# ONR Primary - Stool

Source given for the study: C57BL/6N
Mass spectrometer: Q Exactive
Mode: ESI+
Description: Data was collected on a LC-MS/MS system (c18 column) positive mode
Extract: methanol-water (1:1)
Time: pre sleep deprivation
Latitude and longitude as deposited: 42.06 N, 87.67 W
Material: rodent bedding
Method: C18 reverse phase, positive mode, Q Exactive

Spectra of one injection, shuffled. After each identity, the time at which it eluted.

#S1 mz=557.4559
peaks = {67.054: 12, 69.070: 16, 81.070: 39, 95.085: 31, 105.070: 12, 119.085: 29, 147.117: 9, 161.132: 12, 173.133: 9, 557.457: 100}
The ion is C36H61O4+. Estimated probability 1.00. tR 6.4 min.
Peaks:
- 557.457 = C36H61O4+ precursor
- 173.133 = C13H17+
- 161.132 = C12H17+
- 147.117 = C11H15+
- 119.085 = C9H11+
- 105.070 = C8H9+
- 95.085 = C7H11+
- 81.070 = C6H9+
- 69.070 = C5H9+
- 67.054 = C5H7+

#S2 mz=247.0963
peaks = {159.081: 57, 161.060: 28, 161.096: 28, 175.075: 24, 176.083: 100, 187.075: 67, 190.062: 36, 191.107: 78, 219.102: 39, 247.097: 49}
The ion is C14H15O4+. Estimated probability 0.99. tR 5.5 min.
Peaks:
- 247.097 = C14H15O4+ precursor
- 219.102 = C13H15O3+
- 191.107 = C12H15O2+
- 190.062 = C11H10O3+•
- 187.075 = C12H11O2+
- 176.083 = C11H12O2+•
- 175.075 = C11H11O2+
- 161.096 = C11H13O+
- 161.060 = C10H9O2+
- 159.081 = C11H11O+

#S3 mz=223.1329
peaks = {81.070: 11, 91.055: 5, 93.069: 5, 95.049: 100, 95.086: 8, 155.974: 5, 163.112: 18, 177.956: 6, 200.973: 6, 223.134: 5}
The ion is C13H19O3+. Estimated probability 0.99. tR 6.0 min.
Peaks:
- 223.134 = C13H19O3+ precursor
- 163.112 = C11H15O+
- 95.086 = C7H11+
- 95.049 = C6H7O+
- 93.069 = C7H9+
- 91.055 = C7H7+
- 81.070 = C6H9+

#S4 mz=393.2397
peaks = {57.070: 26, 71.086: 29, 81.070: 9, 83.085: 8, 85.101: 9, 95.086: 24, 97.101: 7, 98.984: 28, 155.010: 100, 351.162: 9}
The ion is C19H38O6P+. Likely class: Glycerophospholipids. Estimated probability 1.00. tR 6.7 min.
Peaks:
- 155.010 = C3H8O5P+
- 98.984 = H4O4P+
- 97.101 = C7H13+
- 95.086 = C7H11+
- 85.101 = C6H13+
- 83.085 = C6H11+
- 81.070 = C6H9+
- 71.086 = C5H11+
- 57.070 = C4H9+
Possible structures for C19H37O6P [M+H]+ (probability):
- CPA(16:0/0:0), CCCCCCCCCCCCCCCC(=O)OCC1COP(=O)(O)O1, p=0.30
- something else, p=0.70

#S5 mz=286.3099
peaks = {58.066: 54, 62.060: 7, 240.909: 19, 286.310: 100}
The ion is C18H40NO+. Estimated probability 0.98. tR 6.9 min.
Peaks:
- 286.310 = C18H40NO+ precursor
- 62.060 = C2H8NO+
- 58.066 = C3H8N+

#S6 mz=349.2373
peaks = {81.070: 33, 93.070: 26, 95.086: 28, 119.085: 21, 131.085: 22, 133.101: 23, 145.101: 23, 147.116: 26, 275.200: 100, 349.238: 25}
The ion is C21H33O4+. Estimated probability 1.00. tR 5.4 min.
Peaks:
- 349.238 = C21H33O4+ precursor
- 275.200 = C18H27O2+
- 147.116 = C11H15+
- 145.101 = C11H13+
- 133.101 = C10H13+
- 131.085 = C10H11+
- 119.085 = C9H11+
- 95.086 = C7H11+
- 93.070 = C7H9+
- 81.070 = C6H9+

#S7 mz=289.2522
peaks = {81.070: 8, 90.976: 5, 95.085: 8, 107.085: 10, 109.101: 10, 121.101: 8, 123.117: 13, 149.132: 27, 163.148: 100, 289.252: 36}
The ion is C20H33O+. Estimated probability 1.00. tR 7.0 min.
Peaks:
- 289.252 = C20H33O+ precursor
- 163.148 = C12H19+
- 149.132 = C11H17+
- 123.117 = C9H15+
- 121.101 = C9H13+
- 109.101 = C8H13+
- 107.085 = C8H11+
- 95.085 = C7H11+
- 81.070 = C6H9+

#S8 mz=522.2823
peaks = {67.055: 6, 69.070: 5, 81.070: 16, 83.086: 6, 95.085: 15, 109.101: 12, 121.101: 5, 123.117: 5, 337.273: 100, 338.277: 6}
The ion is C24H45NO9P+. Estimated probability 0.99. tR 5.8 min.
Peaks:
- 337.273 = C21H37O3+
- 123.117 = C9H15+
- 121.101 = C9H13+
- 109.101 = C8H13+
- 95.085 = C7H11+
- 83.086 = C6H11+
- 81.070 = C6H9+
- 69.070 = C5H9+
- 67.055 = C5H7+

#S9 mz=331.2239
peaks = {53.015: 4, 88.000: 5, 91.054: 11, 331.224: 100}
The ion is C19H32NaO3+. This ion alone may not settle the call. Estimated probability 0.93. tR 7.0 min.
Peaks:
- 331.224 = C19H32NaO3+ precursor
- 91.054 = C7H7+

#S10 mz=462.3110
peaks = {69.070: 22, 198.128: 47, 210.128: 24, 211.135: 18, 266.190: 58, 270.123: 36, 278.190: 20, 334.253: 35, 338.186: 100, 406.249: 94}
Putatively echinulin (C29H39N3O2, [M+H]+): C(C=C(C)C)c1cc(CC=C(C)C)c2[nH]c(C(C)(C)C=C)c(CC3NC(=O)C(C)NC3=O)c2c1 No standard was run, so an isomer is possible. tR 6.7 min.
Peaks:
- 406.249 = C25H32N3O2+
- 338.186 = C20H24N3O2+
- 334.253 = C24H32N+
- 278.190 = C20H24N+
- 270.123 = C15H16N3O2+
- 266.190 = C19H24N+
- 211.135 = C15H17N+•
- 210.128 = C15H16N+
- 198.128 = C14H16N+

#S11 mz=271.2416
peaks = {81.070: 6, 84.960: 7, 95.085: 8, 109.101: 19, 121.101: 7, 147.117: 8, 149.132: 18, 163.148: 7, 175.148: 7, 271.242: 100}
The ion is C20H31+. Estimated probability 1.00. tR 7.0 min.
Peaks:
- 271.242 = C20H31+ precursor
- 175.148 = C13H19+
- 163.148 = C12H19+
- 149.132 = C11H17+
- 147.117 = C11H15+
- 121.101 = C9H13+
- 109.101 = C8H13+
- 95.085 = C7H11+
- 81.070 = C6H9+
Possible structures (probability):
- mestanolone m, CC12CCC(O)CC1CCC1C2CCC2(C)C1CCC2(C)O as [M+H-2H2O]+, p=0.06
- Sandaracopimarinol, C=CC1(C)C=C2CCC3C(C)(CO)CCCC3(C)C2CC1 as [M+H-H2O]+, p=0.05
- something else, p=0.89

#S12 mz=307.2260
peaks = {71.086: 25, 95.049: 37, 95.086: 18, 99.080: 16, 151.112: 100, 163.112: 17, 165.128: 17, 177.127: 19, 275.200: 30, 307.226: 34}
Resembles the [M+H-H2O]+ spectrum of FA 18:3;O2 (m/z 293.2111); the precursor differs by +CH2. That gives C19H31O3+. Reads as one more CH2 (methylated form or homolog). The link is tentative. tR 7.0 min.
Peaks:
- 307.226 = C19H31O3+ precursor
- 275.200 = C18H27O2+
- 177.127 = C12H17O+
- 165.128 = C11H17O+
- 163.112 = C11H15O+
- 151.112 = C10H15O+
- 99.080 = C6H11O+
- 95.086 = C7H11+
- 95.049 = C6H7O+
- 71.086 = C5H11+

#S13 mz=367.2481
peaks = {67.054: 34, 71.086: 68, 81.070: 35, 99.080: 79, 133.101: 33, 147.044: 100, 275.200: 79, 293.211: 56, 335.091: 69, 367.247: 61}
The ion is C21H35O5+. Estimated probability 1.00. tR 5.3 min.
Peaks:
- 367.247 = C21H35O5+ precursor
- 293.211 = C18H29O3+
- 275.200 = C18H27O2+
- 147.044 = C9H7O2+
- 133.101 = C10H13+
- 99.080 = C6H11O+
- 81.070 = C6H9+
- 71.086 = C5H11+
- 67.054 = C5H7+

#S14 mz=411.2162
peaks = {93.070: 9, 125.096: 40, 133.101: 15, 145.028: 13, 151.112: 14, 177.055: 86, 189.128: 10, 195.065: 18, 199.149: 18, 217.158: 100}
The ion is C25H31O5+. Estimated probability 0.99. tR 6.1 min.
Peaks:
- 217.158 = C15H21O+
- 199.149 = C15H19+
- 195.065 = C10H11O4+
- 189.128 = C13H17O+
- 177.055 = C10H9O3+
- 151.112 = C10H15O+
- 145.028 = C9H5O2+
- 133.101 = C10H13+
- 125.096 = C8H13O+
- 93.070 = C7H9+

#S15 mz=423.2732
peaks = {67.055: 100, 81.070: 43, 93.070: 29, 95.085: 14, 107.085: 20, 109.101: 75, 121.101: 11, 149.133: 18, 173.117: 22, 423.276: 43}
The ion is C24H39O6+. Likely class: Fatty Acyls. Estimated probability 0.98. tR 5.6 min.
Peaks:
- 423.276 = C24H39O6+ precursor
- 173.117 = C9H17O3+
- 121.101 = C9H13+
- 109.101 = C8H13+
- 107.085 = C8H11+
- 95.085 = C7H11+
- 93.070 = C7H9+
- 81.070 = C6H9+
- 67.055 = C5H7+

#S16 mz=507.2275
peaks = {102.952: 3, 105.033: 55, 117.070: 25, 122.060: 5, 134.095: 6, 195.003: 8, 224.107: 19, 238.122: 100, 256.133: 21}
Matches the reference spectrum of Asperphenamate. Formula C32H30N2O4, ion [M+H]+, structure O=C(NC(COC(=O)C(Cc1ccccc1)NC(=O)c1ccccc1)Cc1ccccc1)c1ccccc1. tR 6.2 min.
Peaks:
- 256.133 = C16H18NO2+
- 238.122 = C16H16NO+ (*CC(Cc1ccccc1)NC(=O)c1ccccc1)
- 224.107 = C15H14NO+ (*C(Cc1ccccc1)NC(=O)c1ccccc1)
- 134.095 = C9H12N+
- 122.060 = C7H8NO+ (*NC(=O)c1ccccc1)
- 117.070 = C9H9+
- 105.033 = C7H5O+ benzoyl

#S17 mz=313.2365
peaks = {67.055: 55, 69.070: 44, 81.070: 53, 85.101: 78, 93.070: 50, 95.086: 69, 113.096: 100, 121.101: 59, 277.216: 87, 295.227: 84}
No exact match. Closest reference: 8-hydroxy-8-(3-octyloxiran-2-yl)octanoic acid, CCCCCCCCC1OC1C(O)CCCCCCC(=O)O ([M+H-H2O]+ 297.2424), shifted by +15.9949 (+O). That gives C18H33O4+. Reads as an extra oxygen (hydroxylated or oxidized form). The scaffold is a hypothesis. tR 6.0 min.
Peaks:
- 295.227 = C18H31O3+
- 277.216 = C18H29O2+
- 121.101 = C9H13+
- 113.096 = C7H13O+
- 95.086 = C7H11+
- 93.070 = C7H9+
- 85.101 = C6H13+
- 81.070 = C6H9+
- 69.070 = C5H9+
- 67.055 = C5H7+

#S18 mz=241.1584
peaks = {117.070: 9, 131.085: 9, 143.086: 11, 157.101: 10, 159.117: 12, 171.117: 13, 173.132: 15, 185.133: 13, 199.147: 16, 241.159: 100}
The ion is C17H21O+. Estimated probability 0.97. tR 6.0 min.
Peaks:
- 241.159 = C17H21O+ precursor
- 199.147 = C15H19+
- 185.133 = C14H17+
- 173.132 = C13H17+
- 171.117 = C13H15+
- 159.117 = C12H15+
- 157.101 = C12H13+
- 143.086 = C11H11+
- 131.085 = C10H11+
- 117.070 = C9H9+

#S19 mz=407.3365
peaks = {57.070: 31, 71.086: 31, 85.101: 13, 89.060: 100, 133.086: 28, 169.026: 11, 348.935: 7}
[M+H]+ of C22H46O6. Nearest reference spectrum Laureth-5, CCCCCCCCCCCCOCCOCCOCCOCCOCCO; the fit is partial, so an isomer is as likely. The spectrum does not place double bonds or branches. tR 7.2 min.
Peaks:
- 85.101 = C6H13+
- 71.086 = C5H11+
- 57.070 = C4H9+

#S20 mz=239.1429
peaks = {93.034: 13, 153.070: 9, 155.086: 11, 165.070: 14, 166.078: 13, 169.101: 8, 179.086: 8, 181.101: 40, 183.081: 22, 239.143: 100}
The ion is C17H19O+. Estimated probability 0.99. tR 5.7 min.
Peaks:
- 239.143 = C17H19O+ precursor
- 183.081 = C13H11O+
- 181.101 = C14H13+
- 179.086 = C14H11+
- 169.101 = C13H13+
- 166.078 = C13H10+•
- 165.070 = C13H9+
- 155.086 = C12H11+
- 153.070 = C12H9+
- 93.034 = C6H5O+

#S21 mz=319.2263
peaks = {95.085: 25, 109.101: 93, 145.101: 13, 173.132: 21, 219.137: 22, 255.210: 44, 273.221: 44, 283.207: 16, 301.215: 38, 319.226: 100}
The ion is C20H31O3+. Estimated probability 1.00. tR 6.1 min.
Peaks:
- 319.226 = C20H31O3+ precursor
- 301.215 = C20H29O2+
- 283.207 = C20H27O+
- 273.221 = C19H29O+
- 255.210 = C19H27+
- 219.137 = C14H19O2+
- 173.132 = C13H17+
- 145.101 = C11H13+
- 109.101 = C8H13+
- 95.085 = C7H11+

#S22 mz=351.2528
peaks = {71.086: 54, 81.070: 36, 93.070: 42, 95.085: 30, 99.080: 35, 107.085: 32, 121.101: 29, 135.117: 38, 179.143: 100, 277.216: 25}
The ion is C21H35O4+. Estimated probability 1.00. tR 6.0 min.
Peaks:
- 277.216 = C18H29O2+
- 179.143 = C12H19O+
- 135.117 = C10H15+
- 121.101 = C9H13+
- 107.085 = C8H11+
- 99.080 = C6H11O+
- 95.085 = C7H11+
- 93.070 = C7H9+
- 81.070 = C6H9+
- 71.086 = C5H11+

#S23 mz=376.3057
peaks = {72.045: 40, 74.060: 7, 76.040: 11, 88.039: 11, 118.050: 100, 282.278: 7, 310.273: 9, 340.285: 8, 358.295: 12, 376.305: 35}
Ion C20H42NO5+, likely [M+H]+ of C20H41NO5; structure open. Likely class: Carboxylic acids and derivatives. Estimated probability 1.00. tR 5.8 min.
Peaks:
- 376.305 = C20H42NO5+ precursor
- 358.295 = C20H40NO4+
- 340.285 = C20H38NO3+
- 310.273 = C19H36NO2+
- 282.278 = C18H36NO+
- 118.050 = C4H8NO3+
- 88.039 = C3H6NO2+
- 76.040 = C2H6NO2+
- 74.060 = C3H8NO+
- 72.045 = C3H6NO+
Possible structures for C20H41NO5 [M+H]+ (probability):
- CCCCCCCCCCCCCCC(O)C(O)C(CO)NCC(=O)O (in silico), p=0.19
- something else, p=0.81

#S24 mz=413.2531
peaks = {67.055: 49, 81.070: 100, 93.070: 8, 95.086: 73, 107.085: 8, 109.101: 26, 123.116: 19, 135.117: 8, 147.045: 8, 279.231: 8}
The ion is C22H37O7+. Estimated probability 0.99. tR 5.4 min.
Peaks:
- 279.231 = C18H31O2+
- 147.045 = C9H7O2+
- 135.117 = C10H15+
- 123.116 = C9H15+
- 109.101 = C8H13+
- 107.085 = C8H11+
- 95.086 = C7H11+
- 93.070 = C7H9+
- 81.070 = C6H9+
- 67.055 = C5H7+

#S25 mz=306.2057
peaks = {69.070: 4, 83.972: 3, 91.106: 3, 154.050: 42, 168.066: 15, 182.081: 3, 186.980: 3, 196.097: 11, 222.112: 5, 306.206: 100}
Ion C18H28NO3+, likely [M+H]+ of C18H27NO3; structure open. Estimated probability 0.97. tR 6.6 min.
Peaks:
- 306.206 = C18H28NO3+ precursor
- 222.112 = C12H16NO3+
- 196.097 = C10H14NO3+
- 182.081 = C9H12NO3+
- 168.066 = C8H10NO3+
- 154.050 = C7H8NO3+
- 69.070 = C5H9+
Possible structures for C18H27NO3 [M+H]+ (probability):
- C=CC1(C)CC(C)CC(C)C1c1c(OC)ccn(OC)c1=O, p=0.10
- CCC1Oc2ccn(OC)c(=O)c2C2C(C)CC(C)CC12C (in silico), p=0.04
- CCCC1Oc2ccn(O)c(=O)c2C2C(C)CC(C)CC12C (in silico), p=0.03
- something else, p=0.83

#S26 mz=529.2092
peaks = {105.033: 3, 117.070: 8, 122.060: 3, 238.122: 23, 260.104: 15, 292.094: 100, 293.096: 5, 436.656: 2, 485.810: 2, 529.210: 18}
Neutral formula C32H30N2O4 ([M+Na]+); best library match Asperphenamate, SMILES O=C(NC(COC(=O)C(Cc1ccccc1)NC(=O)c1ccccc1)Cc1ccccc1)c1ccccc1. tR 6.2 min.
Peaks:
- 529.210 = C32H30N2NaO4+ precursor
- 292.094 = C16H15NNaO3+
- 260.104 = C16H15NNaO+
- 238.122 = C16H16NO+ (*CC(Cc1ccccc1)NC(=O)c1ccccc1)
- 122.060 = C7H8NO+ (*NC(=O)c1ccccc1)
- 117.070 = C9H9+
- 105.033 = C7H5O+ benzoyl

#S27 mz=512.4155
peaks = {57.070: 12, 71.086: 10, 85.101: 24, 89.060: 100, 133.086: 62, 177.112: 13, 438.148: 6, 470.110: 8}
Ion C26H58NO8+, likely [M+NH4]+ of C26H54O8; structure open. Likely class: Organooxygen compounds. Estimated probability 0.92. tR 7.1 min.
Peaks:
- 177.112 = C8H17O4+
- 133.086 = C6H13O3+
- 89.060 = C4H9O2+
- 85.101 = C6H13+
- 71.086 = C5H11+
- 57.070 = C4H9+
Possible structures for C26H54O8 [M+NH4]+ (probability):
- Dodecylheptaglycol, CCCCCCCCCCCCOCCOCCOCCOCCOCCOCCOCCO, p=0.32
- CCCCCCCCCCC(C)OCCOCCOCCOCCOCCOCCOCCO (in silico), p=0.04
- something else, p=0.64

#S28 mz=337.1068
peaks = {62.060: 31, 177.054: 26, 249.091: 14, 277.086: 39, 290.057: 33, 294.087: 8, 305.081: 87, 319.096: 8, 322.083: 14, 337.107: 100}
The ion is C20H17O5+. Estimated probability 1.00. tR 5.2 min.
Peaks:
- 337.107 = C20H17O5+ precursor
- 322.083 = C19H14O5+•
- 319.096 = C20H15O4+
- 305.081 = C19H13O4+
- 290.057 = C18H10O4+•
- 277.086 = C18H13O3+
- 249.091 = C17H13O2+
- 177.054 = C10H9O3+
Possible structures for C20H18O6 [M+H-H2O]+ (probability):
- COc1cc(C=C(C=O)Oc2ccc(C=CC=O)cc2OC)ccc1O, p=0.09
- COc1cc(C2Oc3c(OC)cc(C=CC=O)cc3C2C=O)ccc1O, p=0.09
- COc1cc(C=C(C=O)c2c(C=CC=O)ccc(OC)c2O)ccc1O, p=0.06
- something else, p=0.76

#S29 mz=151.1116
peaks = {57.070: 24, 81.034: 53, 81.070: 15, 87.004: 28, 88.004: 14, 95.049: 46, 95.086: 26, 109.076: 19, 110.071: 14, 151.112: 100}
The ion is C10H15O+. Estimated probability 1.00. tR 6.1 min.
Peaks:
- 151.112 = C10H15O+ precursor
- 95.086 = C7H11+
- 95.049 = C6H7O+
- 81.070 = C6H9+
- 81.034 = C5H5O+
- 57.070 = C4H9+

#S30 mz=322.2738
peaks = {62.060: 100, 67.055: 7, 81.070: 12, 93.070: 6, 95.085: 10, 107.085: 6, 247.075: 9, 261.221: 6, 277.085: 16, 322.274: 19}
Level 3: NAE 18:3 | C20H35NO2 | [M+H]+. tR 5.5 min.
Peaks:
- 322.274 = C20H36NO2+ precursor
- 261.221 = C18H29O+
- 107.085 = C8H11+
- 95.085 = C7H11+
- 93.070 = C7H9+
- 81.070 = C6H9+
- 67.055 = C5H7+
- 62.060 = C2H8NO+

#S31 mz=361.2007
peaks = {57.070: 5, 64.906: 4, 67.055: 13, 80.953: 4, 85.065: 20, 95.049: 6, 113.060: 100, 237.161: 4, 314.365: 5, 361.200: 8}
The ion is C21H29O5+. Estimated probability 0.97. tR 5.7 min.
Peaks:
- 361.200 = C21H29O5+ precursor
- 113.060 = C6H9O2+
- 95.049 = C6H7O+
- 85.065 = C5H9O+
- 67.055 = C5H7+
- 57.070 = C4H9+
Possible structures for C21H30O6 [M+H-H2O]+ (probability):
- Verrol, CC(=CC(=O)OCC12CCC(C)=CC1OC1CC(O)C2(C)C12CO2)CCO, p=0.26
- something else, p=0.74

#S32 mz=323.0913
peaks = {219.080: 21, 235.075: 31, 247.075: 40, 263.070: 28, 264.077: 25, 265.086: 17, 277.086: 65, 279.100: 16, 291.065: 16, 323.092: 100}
The ion is C19H15O5+. Estimated probability 1.00. tR 5.4 min.
Peaks:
- 323.092 = C19H15O5+ precursor
- 291.065 = C18H11O4+
- 279.100 = C18H15O3+
- 277.086 = C18H13O3+
- 265.086 = C17H13O3+
- 264.077 = C17H12O3+•
- 263.070 = C17H11O3+
- 247.075 = C17H11O2+
- 235.075 = C16H11O2+
- 219.080 = C16H11O+

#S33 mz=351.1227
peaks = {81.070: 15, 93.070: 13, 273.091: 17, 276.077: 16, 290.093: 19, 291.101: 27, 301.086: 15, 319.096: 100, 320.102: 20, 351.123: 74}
The ion is C21H19O5+. Estimated probability 1.00. tR 5.5 min.
Peaks:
- 351.123 = C21H19O5+ precursor
- 319.096 = C20H15O4+
- 301.086 = C20H13O3+
- 291.101 = C19H15O3+
- 290.093 = C19H14O3+•
- 273.091 = C19H13O2+
- 93.070 = C7H9+
- 81.070 = C6H9+

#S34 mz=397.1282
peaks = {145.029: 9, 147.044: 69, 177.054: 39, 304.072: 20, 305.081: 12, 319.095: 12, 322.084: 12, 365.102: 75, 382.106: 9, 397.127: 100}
The ion is C22H21O7+. Estimated probability 0.95. tR 5.4 min.
Peaks:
- 397.127 = C22H21O7+ precursor
- 382.106 = C21H18O7+•
- 365.102 = C21H17O6+
- 322.084 = C19H14O5+•
- 319.095 = C20H15O4+
- 305.081 = C19H13O4+
- 177.054 = C10H9O3+
- 147.044 = C9H7O2+
- 145.029 = C9H5O2+

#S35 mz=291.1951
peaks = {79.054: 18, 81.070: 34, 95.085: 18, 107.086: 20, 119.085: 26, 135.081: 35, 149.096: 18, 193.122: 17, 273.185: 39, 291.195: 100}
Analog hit: FA 18:3;O | [M+H-H2O]+ | delta +13.9793 | +O -H2. Ion formula C18H27O3+. The formula is firmer than the structure. tR 5.5 min.
Peaks:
- 291.195 = C18H27O3+ precursor
- 273.185 = C18H25O2+
- 193.122 = C12H17O2+
- 149.096 = C10H13O+
- 135.081 = C9H11O+
- 119.085 = C9H11+
- 107.086 = C8H11+
- 95.085 = C7H11+
- 81.070 = C6H9+
- 79.054 = C6H7+
